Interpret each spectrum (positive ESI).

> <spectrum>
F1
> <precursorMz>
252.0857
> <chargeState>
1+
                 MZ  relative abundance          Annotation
            134.045                 100          C4H8NO4+
            252.086                  50 C12H14NO5+ precursor
             91.053                  30             C7H7+
            234.076                  19 C12H12NO4+ loss of H2O
             88.039                  15          C3H6NO2+
            116.035                   8          C4H6NO3+
            135.046                   4
            234.944                   4
            119.051                   3
            206.079                   3 C11H12NO3+ loss of CH2O2
            177.053                   3
            117.036                   3
             85.029                   3
             99.987                   3
            136.049                   2
            213.158                   2
Result: Formula C12H13NO5, ion [M+H]+. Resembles Phenylacetylaspartic acid (O=C(O)CC(NC(=O)Cc1ccccc1)C(=O)O) but not peak for peak; possibly an isomer. (Organic acids and derivatives / Carboxylic acids and derivatives). Eluted at 1.7 min.

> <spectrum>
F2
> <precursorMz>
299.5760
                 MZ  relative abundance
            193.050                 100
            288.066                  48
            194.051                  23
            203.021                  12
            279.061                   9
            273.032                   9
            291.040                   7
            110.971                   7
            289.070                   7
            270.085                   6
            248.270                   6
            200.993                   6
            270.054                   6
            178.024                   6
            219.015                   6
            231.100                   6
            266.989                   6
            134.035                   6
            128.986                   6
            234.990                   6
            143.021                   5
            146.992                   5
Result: No confident match or formula. Eluted at 2.0 min.

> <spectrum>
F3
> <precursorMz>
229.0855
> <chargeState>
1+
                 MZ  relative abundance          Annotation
            229.085                 100 C14H13O3+ precursor
            175.040                  10 C10H7O3+ loss of C4H6
            187.037                   4 C11H7O3+ loss of C3H6
            187.074                   4 C12H11O2+ loss of C2H2O
            159.045                   3 C10H7O2+ loss of C4H6O
            189.054                   3 C11H9O3+ loss of C3H4
            131.049                   3 C9H7O+ loss of C5H6O2
            201.054                   2 C12H9O3+ loss of C2H4
            213.056                   2 C13H9O3+ loss of CH4
            214.061                   2
            197.056                   2
            173.062                   1
            185.061                   1 C12H9O2+ loss of C2H4O
            200.083                   1
            201.092                   1 C13H13O2+ loss of CO
            147.041                   1
            140.001                   1
            186.065                   1
            155.083                   1
            170.069                   1
            172.053                   1
            195.077                   1
Result: Ion formula C14H13O3+; adduct and structure open. Class: Coumarins and derivatives. Eluted at 2.1 min.

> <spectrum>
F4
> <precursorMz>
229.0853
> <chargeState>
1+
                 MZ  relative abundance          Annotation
            229.086                 100 C14H13O3+ precursor
            175.037                  14 C10H7O3+ loss of C4H6
            159.043                   7 C10H7O2+ loss of C4H6O
            187.039                   5 C11H7O3+ loss of C3H6
            211.072                   3
            213.055                   3 C13H9O3+ loss of CH4
            131.049                   2 C9H7O+ loss of C5H6O2
            214.058                   2
            186.958                   2
            201.053                   2 C12H9O3+ loss of C2H4
            188.046                   2
            169.062                   1
            187.071                   1
            147.041                   1
            173.096                   1 C12H13O+ loss of C2O2
            201.091                   1 C13H13O2+ loss of CO
            115.056                   1
            155.084                   1 C12H11+ loss of C2H2O3
            117.062                   1
            113.963                   1
            193.024                   1
            153.066                   1
Result: Ion C14H13O3+, likely [M+H]+ of C14H12O3; structure open. Eluted at 2.1 min.
Possible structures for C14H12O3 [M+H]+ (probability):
Seselin, CC1(C)C=Cc2c(ccc3ccc(=O)oc23)O1: 0.19
Xanthyletin, CC1(C)C=Cc2cc3ccc(=O)oc3cc2O1: 0.11
other: 0.70

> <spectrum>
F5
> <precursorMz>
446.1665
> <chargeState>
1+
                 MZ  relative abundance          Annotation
            152.069                 100         C8H10NO2+
            134.059                  30           C8H8NO+
            135.062                  10
            153.074                   9
            180.101                   4
            116.048                   3
Result: Ion C19H28NO11+, likely [M+H]+ of C19H27NO11; structure open. Eluted at 2.2 min.
Possible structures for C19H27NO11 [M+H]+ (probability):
Lucuminamide, NC(=O)C(OC1OC(COC2OCC(O)C(O)C2O)C(O)C(O)C1O)c1ccccc1: 0.07
CNc1ccccc1C(=O)OC1OC(COC2OCC(O)C(O)C2O)C(O)C(O)C1O (in silico): 0.05
CNc1ccccc1C(=O)OC1OC(COC2OCC(O)(CO)C2O)C(O)C(O)C1O (in silico): 0.03
other: 0.85

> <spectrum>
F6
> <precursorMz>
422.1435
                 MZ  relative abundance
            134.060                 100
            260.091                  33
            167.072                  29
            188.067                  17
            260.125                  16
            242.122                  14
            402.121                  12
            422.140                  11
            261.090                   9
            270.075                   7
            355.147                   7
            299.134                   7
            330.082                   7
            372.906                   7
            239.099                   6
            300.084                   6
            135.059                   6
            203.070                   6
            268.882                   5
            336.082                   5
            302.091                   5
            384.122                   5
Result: Unknown. Eluted at 2.2 min.

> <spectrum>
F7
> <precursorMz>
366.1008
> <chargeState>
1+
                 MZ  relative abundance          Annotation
            203.070                 100         C12H11O3+
            366.100                  36 C17H20NO6S+ precursor
            175.039                  29          C10H7O3+
            245.082                  21
            187.036                   8
            204.073                   6
            196.781                   6
            147.041                   5
            246.089                   5
            160.071                   4
            195.016                   3
            133.064                   3
            158.074                   3
            222.064                   3
            285.062                   3
            125.069                   2
            207.067                   2
            303.047                   2
            159.082                   2
            217.093                   2
            230.019                   2
            327.021                   2
Result: Ion formula C17H20NO6S+; adduct and structure open. Class: Coumarins and derivatives. Eluted at 2.4 min.

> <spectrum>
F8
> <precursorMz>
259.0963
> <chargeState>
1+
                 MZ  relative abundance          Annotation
            259.096                 100 C15H15O4+ precursor
            229.051                  22 C13H9O4+ loss of C2H6
            189.056                  16 C11H9O3+ loss of C4H6O
            227.071                  10 C14H11O3+ loss of CH4O
            252.950                   6
            230.057                   4
            234.945                   4
            187.038                   4 C11H7O3+ loss of C4H8O
            217.049                   4 C12H9O4+ loss of C3H6
            228.074                   3
            229.019                   3
            248.058                   3
            131.049                   3            C9H7O+
            172.084                   3
            201.055                   3 C12H9O3+ loss of C3H6O
            226.045                   3
            235.948                   3
            213.048                   3
            244.076                   3
            185.046                   2
            201.115                   2
            205.046                   2
Result: Ion formula C15H15O4+; adduct and structure open. Eluted at 2.6 min.
Possible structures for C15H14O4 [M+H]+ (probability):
5-Methoxyseselin, COc1cc2c(c3oc(=O)ccc13)C=CC(C)(C)O2: 0.19
Xanthoxyletin, COc1c2c(cc3oc(=O)ccc13)OC(C)(C)C=C2: 0.08
5-hydroxy-2,2,8-trimethylpyrano[2,3-f]chromen-10-one, Cc1cc(=O)c2c3c(c(O)cc2o1)C=CC(C)(C)O3: 0.04
other: 0.69

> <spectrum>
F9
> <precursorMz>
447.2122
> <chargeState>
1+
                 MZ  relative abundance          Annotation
            134.059                 100           C8H8NO+
            447.212                  65 C23H31N2O7+ precursor
            152.106                  17          C9H14NO+
            121.063                  10
            135.062                   9
            296.115                   5
            116.047                   4
            122.067                   3
Result: Ion C23H31N2O7+, likely [M+H]+ of C23H30N2O7; structure open. Class: Benzene and substituted derivatives. Eluted at 2.6 min.
Possible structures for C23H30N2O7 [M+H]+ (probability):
CNCCc1ccc(OC2OC(COC(=O)c3ccccc3NC)C(O)C(O)C2O)cc1 (in silico): 0.18
other: 0.82

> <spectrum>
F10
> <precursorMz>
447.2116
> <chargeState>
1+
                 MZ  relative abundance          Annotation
            447.211                 100 C23H31N2O7+ precursor
            134.059                  92           C8H8NO+
            152.108                  23          C9H14NO+
            121.063                  16            C8H9O+
            296.112                  11        C14H18NO6+
            152.067                   7
            135.063                   5
            153.110                   4
            116.049                   2
            429.204                   2
            106.063                   2
Result: Ion C23H31N2O7+, likely [M+H]+ of C23H30N2O7; structure open. Class: Benzene and substituted derivatives. Eluted at 2.6 min.
Possible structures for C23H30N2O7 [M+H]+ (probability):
CNCCc1ccc(OC2OC(COC(=O)c3ccccc3NC)C(O)C(O)C2O)cc1 (in silico): 0.18
other: 0.82

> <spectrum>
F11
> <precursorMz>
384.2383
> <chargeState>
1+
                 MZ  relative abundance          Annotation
            384.236                 100 C20H34NO6+ precursor
            138.091                  52          C8H12NO+
            120.081                  14           C8H10N+
             94.062                  10
            156.099                   9
            183.151                   9
            282.169                   7        C15H24NO4+
            205.129                   4
            277.086                   4
             81.069                   3             C6H9+
            316.072                   3
            175.042                   3
            270.118                   3
            139.108                   3
            293.097                   2
            315.083                   2
            112.075                   2          C6H10NO+
            382.107                   2
            362.097                   2
             92.028                   2
            282.133                   2
            157.112                   2
Result: Ion C20H34NO6+, likely [M+H]+ of C20H33NO6; structure open. Eluted at 2.9 min.
Possible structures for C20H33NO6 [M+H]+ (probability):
CC(C)CC(=O)OC(C)C(O)(C(=O)OCC1=CCN2CCC(O)C12)C(C)C: 0.30
CCC(C)C(=O)OC(C)C(O)(C(=O)OCC1=CCN2CCC(O)C12)C(C)C (in silico): 0.06
other: 0.64

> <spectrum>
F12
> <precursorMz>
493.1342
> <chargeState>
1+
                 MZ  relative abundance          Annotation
            245.080                 100         C14H13O4+
            493.131                  25 C23H25O12+ precursor
            227.072                  19         C14H11O3+
            246.085                  14
            147.042                  13
            175.038                  12          C10H7O3+
            287.090                  11         C16H15O5+
            127.039                  11           C6H7O3+
            203.071                  11         C12H11O3+
            159.026                  10
            273.081                   9         C8H17O10+
            229.079                   8
            207.056                   7
            187.040                   7          C11H7O3+
            265.095                   7
            231.045                   6
             85.030                   6
            145.054                   6
            237.134                   6
            293.172                   5
            274.079                   5
            197.135                   5
Result: Ion formula C23H25O12+; adduct and structure open. Class: Coumarins and derivatives. Eluted at 2.9 min.

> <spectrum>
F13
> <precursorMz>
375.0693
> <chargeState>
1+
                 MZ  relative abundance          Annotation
            375.067                 100 C16H16NaO9+ precursor
            229.031                  59        C7H10NaO7+
            147.044                  38           C9H7O2+
            169.025                  10         C9H6NaO2+
            211.024                   7           C9H7O6+
            119.050                   5            C8H7O+
            230.034                   5
            170.032                   3
            148.049                   3
            183.025                   2         C6H8NaO5+
            195.132                   2
            328.161                   2
            231.039                   2
            177.010                   2
            187.034                   2
            354.101                   2
            354.884                   2
            249.085                   2
            356.871                   1
            239.028                   1
            299.185                   1
            220.008                   1
Result: Ion C16H16NaO9+, likely [M+Na]+ of C16H16O9; structure open. Eluted at 2.9 min.
Possible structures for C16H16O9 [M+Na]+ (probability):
COC(=O)C(CC(=O)O)C(OC(=O)C=Cc1ccc(O)cc1)C(=O)O (in silico): 0.10
COC(=O)CC(C(=O)O)C(OC(=O)C=Cc1ccc(O)cc1)C(=O)O: 0.09
other: 0.81

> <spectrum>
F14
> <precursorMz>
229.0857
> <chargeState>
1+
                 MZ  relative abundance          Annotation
            229.086                 100 C14H13O3+ precursor
            189.054                  17 C11H9O3+ loss of C3H4
            175.040                  11 C10H7O3+ loss of C4H6
            213.055                   4 C13H9O3+ loss of CH4
            159.044                   3 C10H7O2+ loss of C4H6O
            176.042                   3
            187.038                   3 C11H7O3+ loss of C3H6
            214.062                   2
            201.051                   2
            211.074                   2 C14H11O2+ loss of H2O
            145.065                   2 C10H9O+ loss of C4H4O2
            147.044                   2 C9H7O2+ loss of C5H6O
            185.048                   1
            188.037                   1
            172.054                   1
            189.023                   1
            169.059                   1
            173.055                   1
            152.062                   1
            201.086                   1
            190.059                   1
            170.078                   1
Result: Ion formula C14H13O3+; adduct and structure open. Class: Coumarins and derivatives. Eluted at 2.9 min.

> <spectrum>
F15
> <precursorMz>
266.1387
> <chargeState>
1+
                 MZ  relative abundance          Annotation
            266.138                 100 C14H20NO4+ precursor
            192.138                  57 C12H18NO+ loss of C2H2O3
            220.131                  50
            206.117                  46 C12H16NO2+ loss of C2H4O2
            160.111                  30          C11H14N+
            105.034                  25            C7H5O+
            148.112                  18          C10H14N+
            224.108                  16
            165.117                  11
            248.128                  11 C14H18NO3+ loss of H2O
            133.087                   8
            134.096                   8           C9H12N+
            121.086                   8          C5H13O3+
            178.123                   8 C11H16NO+ loss of C3H4O3
            193.142                   7
            263.006                   7
            120.091                   6
            238.143                   6 C13H20NO3+ loss of CO
            166.115                   5
            145.096                   5
            221.132                   5
            118.066                   4            C8H8N+
Result: Ion formula C14H20NO4+; adduct and structure open. Class: Carboxylic acids and derivatives. Eluted at 3.0 min.

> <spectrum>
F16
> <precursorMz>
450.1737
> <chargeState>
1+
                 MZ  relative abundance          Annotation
            288.121                 100      C14H19NNaO4+
            450.174                  83 C20H29NNaO9+ precursor
            113.021                  17         C3H6NaO3+
            289.120                  13
            188.104                   2
            288.054                   2
            206.080                   2
Result: Ion C20H29NNaO9+, likely [M+Na]+ of C20H29NO9; structure open. Eluted at 3.0 min.

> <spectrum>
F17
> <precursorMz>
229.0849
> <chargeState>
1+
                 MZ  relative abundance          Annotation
            229.086                 100 C14H13O3+ precursor
            175.038                  22 C10H7O3+ loss of C4H6
            187.038                   6 C11H7O3+ loss of C3H6
            201.091                   6 C13H13O2+ loss of CO
            159.042                   5
            131.049                   4 C9H7O+ loss of C5H6O2
            147.045                   4 C9H7O2+ loss of C5H6O
            187.077                   3
            214.065                   3
            173.096                   2 C12H13O+ loss of C2O2
            142.080                   2
            145.066                   2
            201.052                   2
            213.051                   2
            211.074                   2 C14H11O2+ loss of H2O
            155.087                   2 C12H11+ loss of C2H2O3
            128.059                   2
            130.076                   2
            200.045                   2
            171.081                   2 C12H11O+ loss of C2H2O2
            197.065                   2
            186.959                   2
Result: Ion C14H13O3+, likely [M+H]+ of C14H12O3; structure open. Eluted at 3.2 min.
Possible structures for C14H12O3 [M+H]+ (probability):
Seselin, CC1(C)C=Cc2c(ccc3ccc(=O)oc23)O1: 0.19
Xanthyletin, CC1(C)C=Cc2cc3ccc(=O)oc3cc2O1: 0.11
other: 0.70

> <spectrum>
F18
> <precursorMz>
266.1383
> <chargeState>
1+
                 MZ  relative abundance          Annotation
            220.134                 100 C13H18NO2+ loss of CH2O2
            192.137                  89 C12H18NO+ loss of C2H2O3
            266.138                  75 C14H20NO4+ precursor
            206.117                  72 C12H16NO2+ loss of C2H4O2
            160.110                  68          C11H14N+
            165.117                  33
            148.110                  23
            134.096                  22           C9H12N+
            133.091                  16
            221.135                  16
            145.087                  15          C7H13O3+
            148.091                  15
            248.134                  14
            166.128                  13
            214.064                  12
            193.095                  12
            146.094                  12
            225.981                  12
            230.919                  10
            193.137                  10
            163.018                   9
            171.083                   8
Result: Ion formula C14H20NO4+; adduct and structure open. Class: Carboxylic acids and derivatives. Eluted at 3.3 min.

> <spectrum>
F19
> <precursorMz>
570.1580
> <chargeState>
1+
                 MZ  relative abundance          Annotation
            404.094                 100
            552.145                  59 C22H21F3N7O7+ loss of H2O
            226.052                  38
            275.052                  30
            177.032                  29
            147.043                  23
            570.161                  18 C22H23F3N7O8+ precursor
            405.095                  18
            179.049                  15
            553.148                  15
            131.049                  12
            180.047                  11
            231.042                   9
            406.092                   9
            329.060                   9
            130.045                   8          C6H6F2N+
            245.061                   8
            554.145                   7
            181.060                   6
            148.046                   6
            227.058                   6
            179.028                   5
Result: Best formula C22H22F3N7O8 as [M+H]+; not identified further. Eluted at 3.4 min.

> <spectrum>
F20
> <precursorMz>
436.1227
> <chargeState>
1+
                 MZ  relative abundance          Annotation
            274.070                 100        C14H12NO5+
            436.123                  43 C20H22NO10+ precursor
            275.073                  10
            231.052                   3
            259.040                   2
Result: Ion C20H22NO10+, likely [M+H]+ of C20H21NO10; structure open. Eluted at 3.5 min.

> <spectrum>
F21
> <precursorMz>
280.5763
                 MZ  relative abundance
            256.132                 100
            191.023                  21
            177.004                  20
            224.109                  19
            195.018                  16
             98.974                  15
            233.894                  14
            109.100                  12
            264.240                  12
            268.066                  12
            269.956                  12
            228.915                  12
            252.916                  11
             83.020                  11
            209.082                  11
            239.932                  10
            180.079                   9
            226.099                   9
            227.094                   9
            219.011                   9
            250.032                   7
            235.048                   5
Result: No annotation. Eluted at 3.7 min.

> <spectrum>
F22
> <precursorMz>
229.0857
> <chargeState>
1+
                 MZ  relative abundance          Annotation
            229.086                 100 C14H13O3+ precursor
            175.038                  16 C10H7O3+ loss of C4H6
            213.056                   7 C13H9O3+ loss of CH4
            159.045                   7 C10H7O2+ loss of C4H6O
            201.055                   6 C12H9O3+ loss of C2H4
            187.041                   5
            211.076                   3 C14H11O2+ loss of H2O
            214.063                   3
            147.043                   2 C9H7O2+ loss of C5H6O
            173.060                   2 C11H9O2+ loss of C3H4O
            131.048                   2 C9H7O+ loss of C5H6O2
            155.089                   2
            176.041                   2
            172.043                   1
            177.095                   1
            145.065                   1 C10H9O+ loss of C4H4O2
            158.072                   1
            187.079                   1
             91.054                   1             C7H7+
             95.009                   1
            165.065                   1
            183.072                   1
Result: Ion formula C14H13O3+; adduct and structure open. Eluted at 3.7 min.

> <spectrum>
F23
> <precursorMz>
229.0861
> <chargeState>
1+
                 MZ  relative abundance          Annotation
            229.086                 100 C14H13O3+ precursor
            175.040                  20 C10H7O3+ loss of C4H6
            214.062                  10
            187.039                   9 C11H7O3+ loss of C3H6
            213.055                   6 C13H9O3+ loss of CH4
            159.040                   4
            185.049                   3
            173.056                   3
            159.078                   3
            131.048                   3 C9H7O+ loss of C5H6O2
            188.041                   2
            211.068                   2
            201.090                   2 C13H13O2+ loss of CO
            147.042                   2
            173.096                   2 C12H13O+ loss of C2O2
            187.076                   2 C12H11O2+ loss of C2H2O
            201.050                   2
            172.060                   2
            144.055                   2
            186.997                   2
            212.973                   2
            173.074                   1
Result: Ion C14H13O3+, likely [M+H]+ of C14H12O3; structure open. Eluted at 3.7 min.
Possible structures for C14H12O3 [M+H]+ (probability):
Seselin, CC1(C)C=Cc2c(ccc3ccc(=O)oc23)O1: 0.09
Xanthyletin, CC1(C)C=Cc2cc3ccc(=O)oc3cc2O1: 0.09
other: 0.82

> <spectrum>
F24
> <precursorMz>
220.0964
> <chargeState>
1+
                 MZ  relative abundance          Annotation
            220.097                 100 C12H14NO3+ precursor
            159.067                  41
            187.062                  13
            205.073                  12
            160.068                   5
            130.063                   4
            176.069                   4 C10H10NO2+ loss of C2H4O
            162.055                   3 C9H8NO2+ loss of C3H6O
            190.047                   2
            204.064                   2 C11H10NO3+ loss of CH4
            161.071                   2
            212.783                   2
            131.082                   2
            206.077                   2
            210.032                   2
            186.015                   2
            206.229                   2
            198.000                   1
            200.002                   1
            203.076                   1
            131.062                   1
            172.960                   1
Result: Ion formula C12H14NO3+; adduct and structure open. Eluted at 3.8 min.

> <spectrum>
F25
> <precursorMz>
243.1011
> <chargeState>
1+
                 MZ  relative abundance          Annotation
            243.101                 100 C15H15O3+ precursor
            189.054                  29 C11H9O3+ loss of C4H6
            187.037                  12 C11H7O3+ loss of C4H8
            203.070                  11 C12H11O3+ loss of C3H4
            201.055                   7 C12H9O3+ loss of C3H6
            173.057                   6
            131.050                   5            C9H7O+
            145.067                   5
            115.057                   4
            230.061                   4
            175.039                   4 C10H7O3+ loss of C5H8
            184.052                   4
            228.079                   3
            215.103                   3
            213.051                   3
            159.080                   3 C11H11O+ loss of C4H4O2
            141.070                   3            C11H9+
            129.070                   2            C10H9+
            159.041                   2
            187.073                   2
            215.067                   2
            219.080                   2
Result: Ion formula C15H15O3+; adduct and structure open. Class: Coumarins and derivatives. Eluted at 3.9 min.

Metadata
Organism: Citrus sinensis
Mass spectrometer: maXis 4G
Preparation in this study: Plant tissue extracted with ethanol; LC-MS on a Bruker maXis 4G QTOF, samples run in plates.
Health: Sick
Hlb disease rating: 4.5
Material: Roots
Genotype: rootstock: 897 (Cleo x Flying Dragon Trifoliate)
Strain: Ruby Red
Study: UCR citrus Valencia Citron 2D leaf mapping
